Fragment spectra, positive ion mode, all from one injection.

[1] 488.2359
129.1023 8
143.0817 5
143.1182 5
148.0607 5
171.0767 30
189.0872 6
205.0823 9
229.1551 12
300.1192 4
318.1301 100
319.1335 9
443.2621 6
Likely formula C20H33N5O9 ([M+H]+, ion C20H34N5O9+). Observed at 59 s.
Peak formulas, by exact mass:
  318.1301: C12H20N3O7+
  229.1551: C11H21N2O3+
  205.0823: C7H13N2O5+
  189.0872: C7H13N2O4+
  171.0767: C7H11N2O3+
  148.0607: C5H10NO4+
  143.1182: C7H15N2O+
  143.0817: C6H11N2O2+

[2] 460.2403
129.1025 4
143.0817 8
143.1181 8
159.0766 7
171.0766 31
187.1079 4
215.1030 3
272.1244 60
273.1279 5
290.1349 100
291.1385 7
Likely formula C19H33N5O8 ([M+H]+, ion C19H34N5O8+). Observed at 81 s.
Peak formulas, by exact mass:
  290.1349: C11H20N3O6+
  272.1244: C11H18N3O5+
  171.0766: C7H11N2O3+
  159.0766: C6H11N2O3+
  143.1181: C7H15N2O+
  143.0817: C6H11N2O2+

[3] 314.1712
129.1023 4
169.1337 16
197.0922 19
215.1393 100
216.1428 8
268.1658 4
Likely formula C14H23N3O5 ([M+H]+, ion C14H24N3O5+). Observed at 94 s.
Structure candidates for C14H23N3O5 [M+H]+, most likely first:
  CC(=O)NCC(=O)N1CCCC1C(=O)NC(C(=O)O)C(C)C (in silico): 0.15
  not listed: 0.85
Peak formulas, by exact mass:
  215.1393: C10H19N2O3+
  197.0922: C9H13N2O3+
  169.1337: C9H17N2O+

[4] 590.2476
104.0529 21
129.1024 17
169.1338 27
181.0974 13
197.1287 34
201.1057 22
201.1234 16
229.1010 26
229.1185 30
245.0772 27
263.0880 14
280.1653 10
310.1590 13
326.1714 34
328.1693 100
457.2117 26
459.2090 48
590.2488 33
Likely formula C24H39N5O10S ([M+H]+, ion C24H40N5O10S+). Observed at 95 s.
Structure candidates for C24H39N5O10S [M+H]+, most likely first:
  CSCCC(N)C(=O)N1CCCC1C(=O)NC(C(=O)NC(CCC(=O)O)C(=O)NC(CC(=O)O)C(=O)O)C(C)C (in silico): 0.16
  not listed: 0.84
Peak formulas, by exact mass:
  590.2488: C24H40N5O10S+ precursor
  459.2090: C19H31N4O9+
  326.1714: C15H24N3O5+
  280.1653: C14H22N3O3+
  263.0880: C9H15N2O7+
  245.0772: C9H13N2O6+
  229.1185: C10H17N2O4+
  201.1234: C9H17N2O3+
  201.1057: C9H17N2OS+
  197.1287: C10H17N2O2+
  181.0974: C9H13N2O2+
  169.1338: C9H17N2O+
  104.0529: C4H10NS+

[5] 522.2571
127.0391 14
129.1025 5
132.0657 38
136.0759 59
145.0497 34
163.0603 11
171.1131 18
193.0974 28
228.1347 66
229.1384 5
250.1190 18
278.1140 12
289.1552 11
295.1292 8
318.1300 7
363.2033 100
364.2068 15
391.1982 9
Likely formula C24H35N5O8 ([M+H]+, ion C24H36N5O8+). Observed at 98 s.
Peak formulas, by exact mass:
  391.1982: C19H27N4O5+
  363.2033: C18H27N4O4+
  318.1300: C12H20N3O7+
  295.1292: C14H19N2O5+
  289.1552: C16H21N2O3+
  278.1140: C13H16N3O4+
  250.1190: C12H16N3O3+
  228.1347: C10H18N3O3+
  193.0974: C10H13N2O2+
  171.1131: C8H15N2O2+
  163.0603: C6H11O5+
  145.0497: C6H9O4+
  136.0759: C8H10NO+
  132.0657: C5H10NO3+
  127.0391: C6H7O3+

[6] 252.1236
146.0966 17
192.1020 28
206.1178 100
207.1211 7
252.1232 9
Likely formula C13H17NO4 ([M+H]+, ion C13H18NO4+). Likely class: Carboxylic acids and derivatives. Observed at 100 s.
Structure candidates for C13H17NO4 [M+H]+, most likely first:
  COC(=O)C(C)NC(Cc1ccccc1)C(=O)O (in silico): 0.10
  1-methyl hydrogen 3-phenyl-2(s),2'(s)-iminodipropionate, COC(=O)C(Cc1ccccc1)NC(C)C(=O)O: 0.08
  CC(CC(=O)O)NC(Cc1ccccc1)C(=O)O (in silico): 0.04
  not listed: 0.78
Peak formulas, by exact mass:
  252.1232: C13H18NO4+ precursor
  206.1178: C12H16NO2+
  192.1020: C11H14NO2+
  146.0966: C10H12N+

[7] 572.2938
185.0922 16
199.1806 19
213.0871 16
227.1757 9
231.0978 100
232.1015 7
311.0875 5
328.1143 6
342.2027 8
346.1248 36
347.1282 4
Likely formula C25H41N5O10 ([M+H]+, ion C25H42N5O10+). Observed at 107 s.
Peak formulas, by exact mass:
  346.1248: C13H20N3O8+
  342.2027: C16H28N3O5+
  328.1143: C13H18N3O7+
  311.0875: C13H15N2O7+
  231.0978: C9H15N2O5+
  227.1757: C12H23N2O2+
  213.0871: C9H13N2O4+
  199.1806: C11H23N2O+
  185.0922: C8H13N2O3+

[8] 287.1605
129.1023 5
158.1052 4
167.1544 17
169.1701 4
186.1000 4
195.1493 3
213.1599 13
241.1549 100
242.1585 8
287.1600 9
Likely formula C13H22N2O5 ([M+H]+, ion C13H23N2O5+). Observed at 111 s.
Peak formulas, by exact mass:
  287.1600: C13H23N2O5+ precursor
  241.1549: C12H21N2O3+
  213.1599: C11H21N2O2+
  169.1701: C10H21N2+
  167.1544: C10H19N2+

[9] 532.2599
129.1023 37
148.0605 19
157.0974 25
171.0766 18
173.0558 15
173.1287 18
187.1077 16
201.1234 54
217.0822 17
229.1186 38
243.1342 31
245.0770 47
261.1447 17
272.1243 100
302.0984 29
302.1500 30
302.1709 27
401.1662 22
Likely formula C22H37N5O10 ([M+H]+, ion C22H38N5O10+). Likely class: Polypeptides. Observed at 112 s.
Peak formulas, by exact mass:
  401.1662: C16H25N4O8+
  302.1709: C13H24N3O5+
  302.0984: C11H16N3O7+
  272.1243: C11H18N3O5+
  261.1447: C11H21N2O5+
  245.0770: C9H13N2O6+
  243.1342: C11H19N2O4+
  229.1186: C10H17N2O4+
  217.0822: C8H13N2O5+
  201.1234: C9H17N2O3+
  187.1077: C8H15N2O3+
  173.1287: C8H17N2O2+
  173.0558: C6H9N2O4+
  171.0766: C7H11N2O3+
  157.0974: C7H13N2O2+
  148.0605: C5H10NO4+

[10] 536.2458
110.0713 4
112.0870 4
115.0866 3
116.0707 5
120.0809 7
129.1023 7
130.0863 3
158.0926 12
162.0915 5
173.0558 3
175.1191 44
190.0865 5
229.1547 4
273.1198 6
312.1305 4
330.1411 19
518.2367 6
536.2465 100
Likely formula C23H33N7O8 ([M+H]+, ion C23H34N7O8+). Likely class: Polypeptides. Observed at 113 s.
Structure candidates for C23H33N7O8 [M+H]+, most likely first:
  CC(=O)NC(Cc1ccccc1)C(=O)NCC(=O)NC(CC(=O)O)C(=O)NC(CCCNC(=N)N)C(=O)O (in silico): 0.18
  not listed: 0.82
Peak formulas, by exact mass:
  536.2465: C23H34N7O8+ precursor
  518.2367: C23H32N7O7+
  330.1411: C12H20N5O6+
  312.1305: C12H18N5O5+
  273.1198: C10H17N4O5+
  229.1547: C11H21N2O3+
  190.0865: C11H12NO2+
  175.1191: C6H15N4O2+
  173.0558: C6H9N2O4+
  162.0915: C10H12NO+
  158.0926: C6H12N3O2+
  130.0863: C6H12NO2+
  116.0707: C5H10NO2+
  115.0866: C5H11N2O+
  112.0870: C5H10N3+
  110.0713: C5H8N3+

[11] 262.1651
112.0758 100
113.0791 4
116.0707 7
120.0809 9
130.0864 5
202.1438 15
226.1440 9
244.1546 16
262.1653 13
Likely formula C12H23NO5 ([M+H]+, ion C12H24NO5+). Observed at 131 s.
Peak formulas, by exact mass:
  262.1653: C12H24NO5+ precursor
  244.1546: C12H22NO4+
  226.1440: C12H20NO3+
  202.1438: C10H20NO3+
  130.0864: C6H12NO2+
  116.0707: C5H10NO2+
  112.0758: C6H10NO+

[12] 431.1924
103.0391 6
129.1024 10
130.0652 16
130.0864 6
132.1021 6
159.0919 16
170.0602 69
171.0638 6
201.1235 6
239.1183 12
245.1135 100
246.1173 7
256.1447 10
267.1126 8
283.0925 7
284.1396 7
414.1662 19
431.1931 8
Composition C21H27N4O6+; not identified further. Observed at 136 s.
Peak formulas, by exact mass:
  431.1931: C21H27N4O6+ precursor
  414.1662: C21H24N3O6+
  284.1396: C16H18N3O2+
  283.0925: C12H15N2O6+
  267.1126: C16H15N2O2+
  256.1447: C15H18N3O+
  245.1135: C10H17N2O5+
  239.1183: C15H15N2O+
  201.1235: C9H17N2O3+
  170.0602: C11H8NO+
  159.0919: C10H11N2+
  132.1021: C6H14NO2+
  130.0864: C6H12NO2+
  130.0652: C9H8N+
  103.0391: C4H7O3+

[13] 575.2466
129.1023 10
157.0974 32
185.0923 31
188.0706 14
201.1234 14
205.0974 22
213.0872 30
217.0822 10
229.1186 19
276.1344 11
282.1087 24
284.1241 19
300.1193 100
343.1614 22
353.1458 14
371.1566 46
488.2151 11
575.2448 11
Likely formula C26H34N6O9 ([M+H]+, ion C26H35N6O9+). Observed at 141 s.
Structure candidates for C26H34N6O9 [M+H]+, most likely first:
  CC(NC(=O)C(CC(=O)O)NC(=O)C1CCCN1C(=O)C(N)CO)C(=O)NC(Cc1c[nH]c2ccccc12)C(=O)O (in silico): 0.16
  not listed: 0.84
Peak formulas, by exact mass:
  575.2448: C26H35N6O9+ precursor
  488.2151: C23H30N5O7+
  371.1566: C15H23N4O7+
  353.1458: C15H21N4O6+
  343.1614: C14H23N4O6+
  300.1193: C12H18N3O6+
  284.1241: C12H18N3O5+
  282.1087: C12H16N3O5+
  276.1344: C14H18N3O3+
  229.1186: C10H17N2O4+
  217.0822: C8H13N2O5+
  213.0872: C9H13N2O4+
  205.0974: C11H13N2O2+
  201.1234: C9H17N2O3+
  188.0706: C11H10NO2+
  185.0923: C8H13N2O3+
  157.0974: C7H13N2O2+

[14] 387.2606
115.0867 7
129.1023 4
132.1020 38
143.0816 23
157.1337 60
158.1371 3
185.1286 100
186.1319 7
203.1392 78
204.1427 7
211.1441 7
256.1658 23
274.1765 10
Likely formula C18H34N4O5 ([M+H]+, ion C18H35N4O5+). Observed at 143 s.
Peak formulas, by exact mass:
  274.1765: C12H24N3O4+
  256.1658: C12H22N3O3+
  211.1441: C11H19N2O2+
  203.1392: C9H19N2O3+
  185.1286: C9H17N2O2+
  157.1337: C8H17N2O+
  143.0816: C6H11N2O2+
  132.1020: C6H14NO2+
  115.0867: C5H11N2O+

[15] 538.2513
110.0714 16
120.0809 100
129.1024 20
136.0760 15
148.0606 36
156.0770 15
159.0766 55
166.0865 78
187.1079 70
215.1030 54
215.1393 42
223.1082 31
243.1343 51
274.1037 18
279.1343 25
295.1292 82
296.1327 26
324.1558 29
Likely formula C24H35N5O9 ([M+H]+, ion C24H36N5O9+). Observed at 150 s.
Peak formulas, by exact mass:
  324.1558: C15H22N3O5+
  295.1292: C14H19N2O5+
  279.1343: C14H19N2O4+
  274.1037: C10H16N3O6+
  243.1343: C11H19N2O4+
  223.1082: C11H15N2O3+
  215.1393: C10H19N2O3+
  215.1030: C9H15N2O4+
  187.1079: C8H15N2O3+
  166.0865: C9H12NO2+
  159.0766: C6H11N2O3+
  156.0770: C6H10N3O2+
  148.0606: C5H10NO4+
  136.0760: C8H10NO+
  110.0714: C5H8N3+

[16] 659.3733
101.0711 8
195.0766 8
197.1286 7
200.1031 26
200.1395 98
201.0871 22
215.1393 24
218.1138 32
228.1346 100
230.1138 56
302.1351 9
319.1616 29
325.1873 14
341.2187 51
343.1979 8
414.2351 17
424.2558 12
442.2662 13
Likely formula C28H50N8O10 ([M+H]+, ion C28H51N8O10+). Observed at 153 s.
Peak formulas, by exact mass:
  230.1138: C9H16N3O4+
  228.1346: C10H18N3O3+
  218.1138: C8H16N3O4+
  215.1393: C10H19N2O3+
  201.0871: C8H13N2O4+
  200.1395: C9H18N3O2+
  200.1031: C8H14N3O3+
  197.1286: C10H17N2O2+
  195.0766: C9H11N2O3+
  101.0711: C4H9N2O+

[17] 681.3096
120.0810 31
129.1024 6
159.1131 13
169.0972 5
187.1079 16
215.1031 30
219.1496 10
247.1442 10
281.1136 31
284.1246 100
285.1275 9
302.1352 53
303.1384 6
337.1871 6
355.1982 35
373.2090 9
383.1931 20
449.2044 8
Likely formula C30H44N6O12 ([M+H]+, ion C30H45N6O12+). Observed at 154 s.
Peak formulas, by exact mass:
  449.2044: C21H29N4O7+
  383.1931: C17H27N4O6+
  373.2090: C16H29N4O6+
  355.1982: C16H27N4O5+
  302.1352: C12H20N3O6+
  284.1246: C12H18N3O5+
  281.1136: C13H17N2O5+
  247.1442: C14H19N2O2+
  219.1496: C13H19N2O+
  215.1031: C9H15N2O4+
  187.1079: C8H15N2O3+
  169.0972: C8H13N2O2+
  159.1131: C7H15N2O2+

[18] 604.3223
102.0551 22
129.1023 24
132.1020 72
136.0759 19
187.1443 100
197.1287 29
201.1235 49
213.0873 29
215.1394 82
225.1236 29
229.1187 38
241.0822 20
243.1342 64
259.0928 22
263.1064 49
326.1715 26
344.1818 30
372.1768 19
Likely formula C26H45N5O11 ([M+H]+, ion C26H46N5O11+). Observed at 154 s.
Peak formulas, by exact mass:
  372.1768: C16H26N3O7+
  344.1818: C15H26N3O6+
  326.1715: C15H24N3O5+
  263.1064: C18H15O2+
  259.0928: C10H15N2O6+
  243.1342: C11H19N2O4+
  241.0822: C10H13N2O5+
  229.1187: C10H17N2O4+
  225.1236: C11H17N2O3+
  215.1394: C10H19N2O3+
  213.0873: C9H13N2O4+
  201.1235: C9H17N2O3+
  197.1287: C10H17N2O2+
  187.1443: C9H19N2O2+
  136.0759: C8H10NO+
  132.1020: C6H14NO2+
  102.0551: C4H8NO2+

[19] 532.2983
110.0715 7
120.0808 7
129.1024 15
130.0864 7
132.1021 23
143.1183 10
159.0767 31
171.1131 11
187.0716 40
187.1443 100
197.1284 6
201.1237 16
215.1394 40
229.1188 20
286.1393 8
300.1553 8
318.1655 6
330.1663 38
Likely formula C23H41N5O9 ([M+H]+, ion C23H42N5O9+). Observed at 155 s.
Peak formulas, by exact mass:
  330.1663: C14H24N3O6+
  318.1655: C13H24N3O6+
  300.1553: C13H22N3O5+
  286.1393: C12H20N3O5+
  229.1188: C10H17N2O4+
  215.1394: C10H19N2O3+
  201.1237: C9H17N2O3+
  197.1284: C10H17N2O2+
  187.1443: C9H19N2O2+
  187.0716: C7H11N2O4+
  171.1131: C8H15N2O2+
  159.0767: C6H11N2O3+
  143.1183: C7H15N2O+
  132.1021: C6H14NO2+
  130.0864: C6H12NO2+
  110.0715: C5H8N3+

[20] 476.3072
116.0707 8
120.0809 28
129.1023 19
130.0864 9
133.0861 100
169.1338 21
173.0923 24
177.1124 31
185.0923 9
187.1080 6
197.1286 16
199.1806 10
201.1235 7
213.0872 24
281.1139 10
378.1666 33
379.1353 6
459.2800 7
Composition C20H46NO11+; not identified further. Observed at 155 s.
Peak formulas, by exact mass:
  459.2800: C20H43O11+
  177.1124: C8H17O4+
  133.0861: C6H13O3+

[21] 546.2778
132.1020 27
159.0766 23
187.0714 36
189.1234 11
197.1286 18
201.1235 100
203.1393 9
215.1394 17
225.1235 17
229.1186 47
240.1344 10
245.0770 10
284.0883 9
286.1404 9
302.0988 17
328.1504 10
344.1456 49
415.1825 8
Likely formula C23H39N5O10 ([M+H]+, ion C23H40N5O10+). Observed at 158 s.
Peak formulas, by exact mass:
  415.1825: C17H27N4O8+
  344.1456: C14H22N3O7+
  328.1504: C14H22N3O6+
  302.0988: C11H16N3O7+
  286.1404: C12H20N3O5+
  284.0883: C11H14N3O6+
  245.0770: C9H13N2O6+
  240.1344: C11H18N3O3+
  229.1186: C10H17N2O4+
  225.1235: C11H17N2O3+
  215.1394: C10H19N2O3+
  203.1393: C9H19N2O3+
  201.1235: C9H17N2O3+
  197.1286: C10H17N2O2+
  189.1234: C8H17N2O3+
  187.0714: C7H11N2O4+
  159.0766: C6H11N2O3+
  132.1020: C6H14NO2+

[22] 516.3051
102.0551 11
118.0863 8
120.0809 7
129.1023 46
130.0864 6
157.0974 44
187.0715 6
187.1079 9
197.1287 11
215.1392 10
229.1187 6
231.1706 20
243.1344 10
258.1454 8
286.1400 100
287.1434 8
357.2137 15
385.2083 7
Likely formula C23H41N5O8 ([M+H]+, ion C23H42N5O8+). Observed at 159 s.
Peak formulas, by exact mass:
  385.2083: C17H29N4O6+
  357.2137: C16H29N4O5+
  286.1400: C12H20N3O5+
  258.1454: C11H20N3O4+
  243.1344: C11H19N2O4+
  231.1706: C11H23N2O3+
  229.1187: C10H17N2O4+
  215.1392: C10H19N2O3+
  197.1287: C10H17N2O2+
  187.1079: C8H15N2O3+
  187.0715: C7H11N2O4+
  157.0974: C7H13N2O2+
  130.0864: C6H12NO2+
  118.0863: C5H12NO2+
  102.0551: C4H8NO2+

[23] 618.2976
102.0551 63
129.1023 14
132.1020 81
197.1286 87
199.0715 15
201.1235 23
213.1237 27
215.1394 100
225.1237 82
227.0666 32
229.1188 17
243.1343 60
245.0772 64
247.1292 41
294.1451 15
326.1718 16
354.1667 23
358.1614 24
Likely formula C26H43N5O12 ([M+H]+, ion C26H44N5O12+). Observed at 161 s.
Peak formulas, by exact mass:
  358.1614: C15H24N3O7+
  354.1667: C16H24N3O6+
  326.1718: C15H24N3O5+
  294.1451: C14H20N3O4+
  247.1292: C10H19N2O5+
  245.0772: C9H13N2O6+
  243.1343: C11H19N2O4+
  229.1188: C10H17N2O4+
  227.0666: C9H11N2O5+
  225.1237: C11H17N2O3+
  215.1394: C10H19N2O3+
  213.1237: C10H17N2O3+
  201.1235: C9H17N2O3+
  199.0715: C8H11N2O4+
  197.1286: C10H17N2O2+
  132.1020: C6H14NO2+
  102.0551: C4H8NO2+

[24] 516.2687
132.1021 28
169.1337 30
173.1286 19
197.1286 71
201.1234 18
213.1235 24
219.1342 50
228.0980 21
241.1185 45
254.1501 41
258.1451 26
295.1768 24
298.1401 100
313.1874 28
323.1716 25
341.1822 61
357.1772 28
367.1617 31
Likely formula C22H37N5O9 ([M+H]+, ion C22H38N5O9+). Likely class: Carboxylic acids and derivatives. Observed at 168 s.
Peak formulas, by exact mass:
  367.1617: C16H23N4O6+
  357.1772: C15H25N4O6+
  313.1874: C14H25N4O4+
  298.1401: C13H20N3O5+
  295.1768: C14H23N4O3+
  258.1451: C11H20N3O4+
  254.1501: C12H20N3O3+
  241.1185: C11H17N2O4+
  228.0980: C9H14N3O4+
  219.1342: C9H19N2O4+
  213.1235: C10H17N2O3+
  201.1234: C9H17N2O3+
  197.1286: C10H17N2O2+
  173.1286: C8H17N2O2+
  169.1337: C9H17N2O+
  132.1021: C6H14NO2+

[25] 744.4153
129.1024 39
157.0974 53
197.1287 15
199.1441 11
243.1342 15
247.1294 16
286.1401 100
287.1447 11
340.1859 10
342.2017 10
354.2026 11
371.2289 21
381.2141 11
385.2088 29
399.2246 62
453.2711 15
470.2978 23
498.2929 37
Likely formula C33H57N7O12 ([M+H]+, ion C33H58N7O12+). Observed at 172 s.
Peak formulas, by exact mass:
  399.2246: C18H31N4O6+
  385.2088: C17H29N4O6+
  381.2141: C18H29N4O5+
  342.2017: C16H28N3O5+
  286.1401: C12H20N3O5+
  247.1294: C10H19N2O5+
  243.1342: C11H19N2O4+
  199.1441: C10H19N2O2+
  197.1287: C10H17N2O2+
  157.0974: C7H13N2O2+

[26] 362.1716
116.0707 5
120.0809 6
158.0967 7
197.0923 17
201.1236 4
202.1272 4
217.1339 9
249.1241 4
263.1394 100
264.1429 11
Likely formula C18H23N3O5 ([M+H]+, ion C18H24N3O5+). Observed at 173 s.
Peak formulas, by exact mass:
  263.1394: C14H19N2O3+
  217.1339: C13H17N2O+
  201.1236: C9H17N2O3+
  197.0923: C9H13N2O3+
  158.0967: C11H12N+
  116.0707: C5H10NO2+

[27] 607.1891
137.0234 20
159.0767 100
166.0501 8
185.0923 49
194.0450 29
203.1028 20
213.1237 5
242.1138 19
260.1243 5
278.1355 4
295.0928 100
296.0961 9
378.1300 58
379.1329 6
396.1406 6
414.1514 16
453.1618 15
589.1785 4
Likely formula C26H30N4O13 ([M+H]+, ion C26H31N4O13+). Likely class: Peptidomimetics. Observed at 181 s.
Structure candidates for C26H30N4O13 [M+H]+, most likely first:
  Bacillibactin C, CC(O)C(NC(=O)CNC(=O)c1cccc(O)c1O)C(=O)OC(C)C(NC(=O)CNC(=O)c1cccc(O)c1O)C(=O)O: 0.44
  not listed: 0.56
Peak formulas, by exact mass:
  589.1785: C26H29N4O12+
  414.1514: C17H24N3O9+
  396.1406: C17H22N3O8+
  378.1300: C17H20N3O7+
  295.0928: C13H15N2O6+
  278.1355: C10H20N3O6+
  260.1243: C10H18N3O5+
  242.1138: C10H16N3O4+
  213.1237: C10H17N2O3+
  203.1028: C8H15N2O4+
  194.0450: C9H8NO4+
  185.0923: C8H13N2O3+
  166.0501: C8H8NO3+
  159.0767: C6H11N2O3+
  137.0234: C7H5O3+

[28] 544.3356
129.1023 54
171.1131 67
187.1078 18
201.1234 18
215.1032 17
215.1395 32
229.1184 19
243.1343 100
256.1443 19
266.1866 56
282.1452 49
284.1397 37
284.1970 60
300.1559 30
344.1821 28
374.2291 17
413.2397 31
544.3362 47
Likely formula C25H45N5O8 ([M+H]+, ion C25H46N5O8+). Observed at 181 s.
Peak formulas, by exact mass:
  544.3362: C25H46N5O8+ precursor
  413.2397: C19H33N4O6+
  374.2291: C17H32N3O6+
  344.1821: C15H26N3O6+
  300.1559: C13H22N3O5+
  284.1970: C14H26N3O3+
  284.1397: C16H18N3O2+
  282.1452: C13H20N3O4+
  266.1866: C14H24N3O2+
  256.1443: C15H18N3O+
  243.1343: C11H19N2O4+
  229.1184: C10H17N2O4+
  215.1395: C10H19N2O3+
  215.1032: C9H15N2O4+
  201.1234: C9H17N2O3+
  187.1078: C8H15N2O3+
  171.1131: C8H15N2O2+

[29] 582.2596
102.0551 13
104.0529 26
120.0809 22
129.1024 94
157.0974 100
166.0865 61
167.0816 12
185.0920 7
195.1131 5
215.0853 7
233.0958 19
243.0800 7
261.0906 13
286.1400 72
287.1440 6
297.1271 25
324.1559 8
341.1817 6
Likely formula C26H39N5O8S ([M+H]+, ion C26H40N5O8S+). Observed at 186 s.
Structure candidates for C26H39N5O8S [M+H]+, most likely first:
  CSCCC(NC(=O)C(CCC(=O)O)NC(=O)C(NC(=O)CN)C(C)C)C(=O)NC(Cc1ccccc1)C(=O)O (in silico): 0.16
  not listed: 0.84
Peak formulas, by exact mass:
  341.1817: C15H25N4O5+
  324.1559: C15H22N3O5+
  286.1400: C12H20N3O5+
  195.1131: C10H15N2O2+
  185.0920: C8H13N2O3+
  167.0816: C8H11N2O2+
  166.0865: C9H12NO2+
  157.0974: C7H13N2O2+
  104.0529: C4H10NS+
  102.0551: C4H8NO2+

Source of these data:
Source: Roseateles sp. YR242
Mass spectrometer: Q Exactive
Material: culture supernatant
Strain: Roseateles sp. YR242
Medium: R2A
Extract: methanol-water (1:1)
Method: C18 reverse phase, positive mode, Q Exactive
Data set: Populus trees 153 microbial isolates
Keywords: Populus tree, Plant-microbiome
